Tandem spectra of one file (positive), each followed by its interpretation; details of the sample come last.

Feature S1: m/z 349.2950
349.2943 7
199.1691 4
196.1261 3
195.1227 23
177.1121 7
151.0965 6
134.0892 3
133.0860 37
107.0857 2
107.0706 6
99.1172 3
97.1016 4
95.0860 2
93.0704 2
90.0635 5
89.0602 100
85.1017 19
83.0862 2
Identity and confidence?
Ion C19H41O5+, likely [M+H]+ of C19H40O5; structure open. Elutes at 5.1 min.
Annotated peaks: m/z 85.1017 C6H13+; m/z 107.0706 C4H11O3+; m/z 151.0965 C6H15O4+; m/z 195.1227 C8H19O5+; m/z 349.2943 precursor
Possible structures for C19H40O5 [M+H]+ (probability): 2-[2-[2-(2-undecoxyethoxy)ethoxy]ethoxy]ethanol, CCCCCCCCCCCOCCOCCOCCOCCO (0.30); 2-[2-[2-[2-(3-methyldecoxy)ethoxy]ethoxy]ethoxy]ethanol, CCCCCCCC(C)CCOCCOCCOCCOCCO (0.06); 2-[2-[2-[2-(2-methyldecoxy)ethoxy]ethoxy]ethoxy]ethanol, CCCCCCCCC(C)COCCOCCOCCOCCO (0.05); 2-[2-[2-[2-(9-methyldecoxy)ethoxy]ethoxy]ethoxy]ethanol, CC(C)CCCCCCCCOCCOCCOCCOCCO (0.04); 2-[2-[2-[2-(4-methyldecoxy)ethoxy]ethoxy]ethoxy]ethanol, CCCCCCC(C)CCCOCCOCCOCCOCCO (0.03); something else (0.52)

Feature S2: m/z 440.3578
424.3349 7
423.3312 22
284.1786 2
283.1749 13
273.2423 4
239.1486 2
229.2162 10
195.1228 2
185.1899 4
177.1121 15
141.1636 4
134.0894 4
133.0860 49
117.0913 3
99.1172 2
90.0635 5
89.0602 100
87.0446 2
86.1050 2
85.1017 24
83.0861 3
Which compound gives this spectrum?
Ion C22H50NO7+, likely [M+NH4]+ of C22H46O7; structure open. Elutes at 5.2 min.
Annotated peaks: m/z 85.1017 C6H13+; m/z 89.0602 C4H9O2+; m/z 133.0860 C6H13O3+; m/z 177.1121 C8H17O4+; m/z 229.2162 C14H29O2+; m/z 283.1749 C12H27O7+; m/z 423.3312 C22H47O7+
Possible structures for C22H46O7 [M+NH4]+ (probability): CCCCCCCCCCOCCOCCOCCOCCOCCOCCO (0.45); CC(C)CCCCCCCOCCOCCOCCOCCOCCOCCO (0.06); something else (0.49)

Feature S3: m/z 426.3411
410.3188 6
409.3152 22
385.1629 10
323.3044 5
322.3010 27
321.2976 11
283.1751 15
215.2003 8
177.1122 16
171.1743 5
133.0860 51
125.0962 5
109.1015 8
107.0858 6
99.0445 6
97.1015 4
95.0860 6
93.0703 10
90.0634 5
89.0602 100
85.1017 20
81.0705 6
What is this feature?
Ion C21H48NO7+, likely [M+NH4]+ of C21H44O7; structure open. Elutes at 5.1 min.
Annotated peaks: m/z 81.0705 C6H9+; m/z 85.1017 C6H13+; m/z 89.0602 C4H9O2+; m/z 93.0703 C7H9+; m/z 95.0860 C7H11+; m/z 97.1015 C7H13+; m/z 99.0445 C5H7O2+; m/z 107.0858 C8H11+; m/z 109.1015 C8H13+; m/z 125.0962 C8H13O+; m/z 133.0860 C6H13O3+; m/z 171.1743 C11H23O+; m/z 177.1122 C8H17O4+; m/z 215.2003 C13H27O2+; m/z 283.1751 C12H27O7+; m/z 409.3152 C21H45O7+
Possible structures for C21H44O7 [M+NH4]+ (probability): CCCCCCCCCOCCOCCOCCOCCOCCOCCO (0.49); something else (0.51)

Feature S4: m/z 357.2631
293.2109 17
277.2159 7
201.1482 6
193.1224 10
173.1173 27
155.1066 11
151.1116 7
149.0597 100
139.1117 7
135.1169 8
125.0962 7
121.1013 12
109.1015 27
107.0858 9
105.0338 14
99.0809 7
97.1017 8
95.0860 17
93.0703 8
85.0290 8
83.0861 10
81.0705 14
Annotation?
Ion formula C20H37O5+; adduct and structure open. This ion alone may not settle the call. Elutes at 5.0 min.
Annotated peaks: m/z 81.0705 C6H9+; m/z 83.0861 C6H11+; m/z 85.0290 C4H5O2+; m/z 93.0703 C7H9+; m/z 95.0860 C7H11+; m/z 97.1017 C7H13+; m/z 99.0809 C6H11O+; m/z 105.0338 C7H5O+; m/z 107.0858 C8H11+; m/z 109.1015 C8H13+; m/z 121.1013 C9H13+; m/z 125.0962 C8H13O+; m/z 135.1169 C10H15+; m/z 139.1117 C9H15O+; m/z 149.0597 C9H9O2+; m/z 151.1116 C10H15O+; m/z 155.1066 C9H15O2+; m/z 173.1173 C9H17O3+; m/z 193.1224 C12H17O2+; m/z 201.1482 C11H21O3+; m/z 277.2159 C18H29O2+; m/z 293.2109 C18H29O3+

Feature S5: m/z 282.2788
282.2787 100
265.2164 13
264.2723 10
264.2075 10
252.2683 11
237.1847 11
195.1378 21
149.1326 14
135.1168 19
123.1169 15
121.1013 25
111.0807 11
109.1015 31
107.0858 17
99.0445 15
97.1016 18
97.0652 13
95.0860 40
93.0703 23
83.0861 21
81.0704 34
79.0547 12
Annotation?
Ion formula C18H36NO+; adduct and structure open. Elutes at 5.1 min.
Annotated peaks: m/z 79.0547 C6H7+; m/z 81.0704 C6H9+; m/z 83.0861 C6H11+; m/z 93.0703 C7H9+; m/z 95.0860 C7H11+; m/z 97.0652 C6H9O+; m/z 97.1016 C7H13+; m/z 107.0858 C8H11+; m/z 109.1015 C8H13+; m/z 111.0807 C7H11O+; m/z 121.1013 C9H13+; m/z 123.1169 C9H15+; m/z 135.1168 C10H15+; m/z 149.1326 C11H17+; m/z 252.2683 C17H34N+; m/z 282.2787 precursor

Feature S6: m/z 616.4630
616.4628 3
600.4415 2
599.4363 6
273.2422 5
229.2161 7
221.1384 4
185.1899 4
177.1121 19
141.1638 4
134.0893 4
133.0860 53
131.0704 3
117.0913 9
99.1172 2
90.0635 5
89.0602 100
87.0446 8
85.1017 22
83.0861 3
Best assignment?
Level 3: related to the [M+NH4]+ ion of Polidocanol, CCCCCCCCCCCCOCCOCCOCCOCCOCCOCCOCCOCCOCCO, with +O (+15.9949 Da). Ion C30H66NO11+, neutral C30H62O11. Probably an extra oxygen (hydroxylated or oxidized form); the site is not known. The scaffold is a hypothesis. Elutes at 5.2 min.
Annotated peaks: m/z 83.0861 C6H11+; m/z 85.1017 C6H13+; m/z 87.0446 C4H7O2+; m/z 89.0602 C4H9O2+; m/z 99.1172 C7H15+; m/z 117.0913 C6H13O2+; m/z 131.0704 C6H11O3+; m/z 133.0860 C6H13O3+; m/z 177.1121 C8H17O4+; m/z 185.1899 C12H25O+; m/z 221.1384 C10H21O5+; m/z 229.2161 C14H29O2+; m/z 273.2422 C16H33O3+; m/z 599.4363 C30H63O11+; m/z 616.4628 precursor

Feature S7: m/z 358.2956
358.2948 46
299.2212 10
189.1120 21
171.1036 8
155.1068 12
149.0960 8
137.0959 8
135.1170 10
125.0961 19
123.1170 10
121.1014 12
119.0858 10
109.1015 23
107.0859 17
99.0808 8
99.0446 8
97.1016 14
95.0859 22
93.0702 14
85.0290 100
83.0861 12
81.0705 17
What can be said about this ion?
Ion formula C20H40NO4+; adduct and structure open. Elutes at 4.9 min.
Annotated peaks: m/z 81.0705 C6H9+; m/z 83.0861 C6H11+; m/z 85.0290 C4H5O2+; m/z 93.0702 C7H9+; m/z 95.0859 C7H11+; m/z 97.1016 C7H13+; m/z 99.0446 C5H7O2+; m/z 99.0808 C6H11O+; m/z 107.0859 C8H11+; m/z 109.1015 C8H13+; m/z 119.0858 C9H11+; m/z 121.1014 C9H13+; m/z 123.1170 C9H15+; m/z 125.0961 C8H13O+; m/z 135.1170 C10H15+; m/z 137.0959 C9H13O+; m/z 149.0960 C10H13O+; m/z 155.1068 C9H15O2+; m/z 189.1120 C9H17O4+; m/z 299.2212 C17H31O4+; m/z 358.2948 precursor

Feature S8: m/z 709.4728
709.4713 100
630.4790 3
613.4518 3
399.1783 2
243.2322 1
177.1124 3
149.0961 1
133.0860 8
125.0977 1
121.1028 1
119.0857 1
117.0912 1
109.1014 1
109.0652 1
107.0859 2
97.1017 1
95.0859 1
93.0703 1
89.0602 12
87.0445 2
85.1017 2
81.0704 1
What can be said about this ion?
Ion C34H70NaO13+, likely [M+Na]+ of C34H70O13; structure open. This ion alone may not settle the call. Elutes at 5.2 min.
Annotated peaks: m/z 81.0704 C6H9+; m/z 85.1017 C6H13+; m/z 87.0445 C4H7O2+; m/z 89.0602 C4H9O2+; m/z 93.0703 C7H9+; m/z 95.0859 C7H11+; m/z 97.1017 C7H13+; m/z 107.0859 C8H11+; m/z 109.0652 C7H9O+; m/z 109.1014 C8H13+; m/z 117.0912 C6H13O2+; m/z 119.0857 C9H11+; m/z 133.0860 C6H13O3+; m/z 149.0961 C10H13O+; m/z 177.1124 C8H17O4+; m/z 243.2322 C15H31O2+; m/z 613.4518 C31H65O11+; m/z 709.4713 precursor

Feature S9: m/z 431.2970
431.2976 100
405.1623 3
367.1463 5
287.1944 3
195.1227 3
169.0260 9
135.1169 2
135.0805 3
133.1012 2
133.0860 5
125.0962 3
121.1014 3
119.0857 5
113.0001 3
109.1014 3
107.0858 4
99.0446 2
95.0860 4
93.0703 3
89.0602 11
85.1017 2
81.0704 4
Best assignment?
Ion C21H44NaO7+, likely [M+Na]+ of C21H44O7; structure open. This ion alone may not settle the call. Elutes at 5.1 min.
Annotated peaks: m/z 81.0704 C6H9+; m/z 85.1017 C6H13+; m/z 89.0602 C4H9O2+; m/z 93.0703 C7H9+; m/z 95.0860 C7H11+; m/z 99.0446 C5H7O2+; m/z 107.0858 C8H11+; m/z 109.1014 C8H13+; m/z 119.0857 C9H11+; m/z 121.1014 C9H13+; m/z 125.0962 C8H13O+; m/z 133.0860 C6H13O3+; m/z 133.1012 C10H13+; m/z 135.0805 C9H11O+; m/z 135.1169 C10H15+; m/z 195.1227 C8H19O5+; m/z 431.2976 precursor

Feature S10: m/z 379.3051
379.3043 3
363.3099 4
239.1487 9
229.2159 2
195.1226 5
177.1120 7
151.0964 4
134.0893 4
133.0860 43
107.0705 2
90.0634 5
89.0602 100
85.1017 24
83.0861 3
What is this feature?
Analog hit: Laureth-5 | CCCCCCCCCCCCOCCOCCOCCOCCOCCO | [M+H]+ | delta -28.0313 | -C2H4. Likely C20H42O6, observed as [M+H]+. Likely change: C2H4 fewer (chain two carbons shorter). The link is tentative. Elutes at 5.2 min.
Annotated peaks: m/z 83.0861 C6H11+; m/z 85.1017 C6H13+; m/z 89.0602 C4H9O2+; m/z 133.0860 C6H13O3+; m/z 151.0964 C6H15O4+; m/z 177.1120 C8H17O4+; m/z 195.1226 C8H19O5+; m/z 239.1487 C10H23O6+; m/z 379.3043 precursor

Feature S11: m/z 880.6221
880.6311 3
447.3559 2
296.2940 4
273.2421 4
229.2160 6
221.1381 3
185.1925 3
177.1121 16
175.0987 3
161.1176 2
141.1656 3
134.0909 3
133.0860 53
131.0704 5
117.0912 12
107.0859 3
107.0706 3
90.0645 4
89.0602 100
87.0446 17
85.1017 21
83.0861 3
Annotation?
Ion C42H90NO17+, likely [M+NH4]+ of C42H86O17; structure open. Elutes at 5.2 min.
Annotated peaks: m/z 85.1017 C6H13+; m/z 87.0446 C4H7O2+; m/z 89.0602 C4H9O2+; m/z 117.0912 C6H13O2+; m/z 131.0704 C6H11O3+; m/z 133.0860 C6H13O3+; m/z 177.1121 C8H17O4+; m/z 229.2160 C14H29O2+; m/z 273.2421 C16H33O3+; m/z 880.6311 precursor
Possible structures for C42H86O17 [M+NH4]+ (probability): CCCCCCCCCCOCCOCCOCCOCCOCCOCCOCCOCCOCCOCCOCCOCCOCCOCCOCCOCCO (0.30); something else (0.70)

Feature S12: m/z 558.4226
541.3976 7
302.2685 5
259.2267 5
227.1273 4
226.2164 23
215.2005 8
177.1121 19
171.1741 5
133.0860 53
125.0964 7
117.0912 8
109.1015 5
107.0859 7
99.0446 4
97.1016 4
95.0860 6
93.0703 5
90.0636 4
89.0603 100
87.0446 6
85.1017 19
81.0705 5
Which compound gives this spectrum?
Ion formula C27H60NO10+; adduct and structure open. Elutes at 5.1 min.
Annotated peaks: m/z 81.0705 C6H9+; m/z 85.1017 C6H13+; m/z 87.0446 C4H7O2+; m/z 89.0603 C4H9O2+; m/z 93.0703 C7H9+; m/z 95.0860 C7H11+; m/z 97.1016 C7H13+; m/z 99.0446 C5H7O2+; m/z 107.0859 C8H11+; m/z 109.1015 C8H13+; m/z 117.0912 C6H13O2+; m/z 125.0964 C8H13O+; m/z 133.0860 C6H13O3+; m/z 171.1741 C11H23O+; m/z 177.1121 C8H17O4+; m/z 215.2005 C13H27O2+; m/z 226.2164 C14H28NO+; m/z 227.1273 C12H19O4+; m/z 259.2267 C15H31O3+; m/z 302.2685 C17H36NO3+; m/z 541.3976 C27H57O10+

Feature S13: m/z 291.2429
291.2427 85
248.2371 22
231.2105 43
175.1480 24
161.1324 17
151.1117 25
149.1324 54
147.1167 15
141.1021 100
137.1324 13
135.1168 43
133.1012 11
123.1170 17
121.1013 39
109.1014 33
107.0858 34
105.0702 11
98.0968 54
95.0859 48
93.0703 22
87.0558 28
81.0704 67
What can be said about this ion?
Ion formula probably C18H31N2O+. Elutes at 5.2 min.
Annotated peaks: m/z 81.0704 C6H9+; m/z 87.0558 C3H7N2O+; m/z 93.0703 C7H9+; m/z 95.0859 C7H11+; m/z 98.0968 C6H12N+; m/z 105.0702 C8H9+; m/z 107.0858 C8H11+; m/z 109.1014 C8H13+; m/z 121.1013 C9H13+; m/z 123.1170 C9H15+; m/z 133.1012 C10H13+; m/z 135.1168 C10H15+; m/z 137.1324 C10H17+; m/z 141.1021 C7H13N2O+; m/z 147.1167 C11H15+; m/z 149.1324 C11H17+; m/z 151.1117 C10H15O+; m/z 161.1324 C12H17+; m/z 175.1480 C13H19+; m/z 231.2105 C17H27+; m/z 248.2371 C17H30N+; m/z 291.2427 precursor

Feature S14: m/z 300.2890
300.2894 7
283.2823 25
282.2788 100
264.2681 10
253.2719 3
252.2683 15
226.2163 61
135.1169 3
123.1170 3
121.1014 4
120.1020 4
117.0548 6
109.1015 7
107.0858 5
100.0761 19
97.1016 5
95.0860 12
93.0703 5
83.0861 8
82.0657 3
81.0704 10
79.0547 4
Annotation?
Ion C18H38NO2+, likely [M+H]+ of C18H37NO2; structure open. Elutes at 5.1 min.
Annotated peaks: m/z 81.0704 C6H9+; m/z 83.0861 C6H11+; m/z 93.0703 C7H9+; m/z 95.0860 C7H11+; m/z 97.1016 C7H13+; m/z 100.0761 C5H10NO+; m/z 107.0858 C8H11+; m/z 109.1015 C8H13+; m/z 120.1020 C5H14NO2+; m/z 121.1014 C9H13+; m/z 226.2163 C14H28NO+; m/z 252.2683 C17H34N+; m/z 264.2681 C18H34N+; m/z 282.2788 C18H36NO+; m/z 300.2894 precursor

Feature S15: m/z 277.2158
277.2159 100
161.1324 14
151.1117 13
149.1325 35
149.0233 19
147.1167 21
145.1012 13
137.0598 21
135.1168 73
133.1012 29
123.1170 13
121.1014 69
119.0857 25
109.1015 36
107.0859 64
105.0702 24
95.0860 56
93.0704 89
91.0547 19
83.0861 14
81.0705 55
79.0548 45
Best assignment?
Ion formula C18H29O2+; adduct and structure open. Elutes at 5.1 min.
Annotated peaks: m/z 79.0548 C6H7+; m/z 81.0705 C6H9+; m/z 83.0861 C6H11+; m/z 91.0547 C7H7+; m/z 93.0704 C7H9+; m/z 95.0860 C7H11+; m/z 105.0702 C8H9+; m/z 107.0859 C8H11+; m/z 109.1015 C8H13+; m/z 119.0857 C9H11+; m/z 121.1014 C9H13+; m/z 123.1170 C9H15+; m/z 133.1012 C10H13+; m/z 135.1168 C10H15+; m/z 137.0598 C8H9O2+; m/z 145.1012 C11H13+; m/z 147.1167 C11H15+; m/z 149.1325 C11H17+; m/z 151.1117 C10H15O+; m/z 161.1324 C12H17+; m/z 277.2159 precursor

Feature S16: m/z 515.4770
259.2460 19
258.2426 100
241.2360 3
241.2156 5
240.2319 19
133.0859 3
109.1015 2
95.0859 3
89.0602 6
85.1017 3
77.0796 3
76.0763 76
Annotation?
Ion formula C30H63N2O4+; adduct and structure open. Elutes at 5.1 min.
Annotated peaks: m/z 76.0763 C3H10NO+; m/z 240.2319 C15H30NO+; m/z 241.2156 C15H29O2+; m/z 258.2426 C15H32NO2+

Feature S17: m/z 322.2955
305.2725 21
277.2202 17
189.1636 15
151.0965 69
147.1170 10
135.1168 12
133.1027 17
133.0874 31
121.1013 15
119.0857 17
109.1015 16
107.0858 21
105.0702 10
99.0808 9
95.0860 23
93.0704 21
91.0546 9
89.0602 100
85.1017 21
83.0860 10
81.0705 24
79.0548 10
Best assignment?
Ion C17H40NO4+, likely [M+NH4]+ of C17H36O4; structure open. Likely class: Organooxygen compounds. Elutes at 5.1 min.
Annotated peaks: m/z 79.0548 C6H7+; m/z 81.0705 C6H9+; m/z 83.0860 C6H11+; m/z 85.1017 C6H13+; m/z 91.0546 C7H7+; m/z 93.0704 C7H9+; m/z 95.0860 C7H11+; m/z 99.0808 C6H11O+; m/z 105.0702 C8H9+; m/z 107.0858 C8H11+; m/z 109.1015 C8H13+; m/z 119.0857 C9H11+; m/z 121.1013 C9H13+; m/z 135.1168 C10H15+; m/z 147.1170 C11H15+; m/z 151.0965 C6H15O4+
Possible structures for C17H36O4 [M+NH4]+ (probability): 2-[2-(2-undecoxyethoxy)ethoxy]ethanol, CCCCCCCCCCCOCCOCCOCCO (0.47); something else (0.53)

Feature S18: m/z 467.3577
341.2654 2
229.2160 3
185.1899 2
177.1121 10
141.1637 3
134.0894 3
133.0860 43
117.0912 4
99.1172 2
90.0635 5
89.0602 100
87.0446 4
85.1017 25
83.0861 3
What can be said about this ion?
Ion formula C24H51O8+; adduct and structure open. Elutes at 5.2 min.
Annotated peaks: m/z 85.1017 C6H13+; m/z 89.0602 C4H9O2+; m/z 133.0860 C6H13O3+; m/z 177.1121 C8H17O4+

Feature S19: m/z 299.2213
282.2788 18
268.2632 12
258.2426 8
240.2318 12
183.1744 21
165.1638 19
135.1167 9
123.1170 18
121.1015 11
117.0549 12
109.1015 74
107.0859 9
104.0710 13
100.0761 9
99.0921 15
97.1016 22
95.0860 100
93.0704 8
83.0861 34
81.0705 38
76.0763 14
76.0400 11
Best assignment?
Ion formula C17H31O4+; adduct and structure open. Elutes at 5.0 min.
Annotated peaks: m/z 81.0705 C6H9+; m/z 83.0861 C6H11+; m/z 93.0704 C7H9+; m/z 95.0860 C7H11+; m/z 97.1016 C7H13+; m/z 107.0859 C8H11+; m/z 109.1015 C8H13+; m/z 117.0549 C5H9O3+; m/z 121.1015 C9H13+; m/z 123.1170 C9H15+; m/z 135.1167 C10H15+; m/z 165.1638 C12H21+; m/z 183.1744 C12H23O+

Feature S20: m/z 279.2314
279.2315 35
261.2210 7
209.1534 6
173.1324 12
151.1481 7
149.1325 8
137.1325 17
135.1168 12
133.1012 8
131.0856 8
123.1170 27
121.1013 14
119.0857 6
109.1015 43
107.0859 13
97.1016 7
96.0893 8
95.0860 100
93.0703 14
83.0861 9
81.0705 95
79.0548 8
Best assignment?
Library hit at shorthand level: FA 18:3 | C18H30O2 | [M+H]+. Elutes at 5.3 min.
Annotated peaks: m/z 79.0548 C6H7+; m/z 81.0705 C6H9+; m/z 83.0861 C6H11+; m/z 93.0703 C7H9+; m/z 95.0860 C7H11+; m/z 97.1016 C7H13+; m/z 107.0859 C8H11+; m/z 109.1015 C8H13+; m/z 119.0857 C9H11+; m/z 121.1013 C9H13+; m/z 123.1170 C9H15+; m/z 131.0856 C10H11+; m/z 133.1012 C10H13+; m/z 135.1168 C10H15+; m/z 137.1325 C10H17+; m/z 149.1325 C11H17+; m/z 151.1481 C11H19+; m/z 209.1534 C13H21O2+; m/z 261.2210 C18H29O+; m/z 279.2315 precursor

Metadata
Source: Homo sapiens
MS platform: Q Exactive
Material: skin swab
Study: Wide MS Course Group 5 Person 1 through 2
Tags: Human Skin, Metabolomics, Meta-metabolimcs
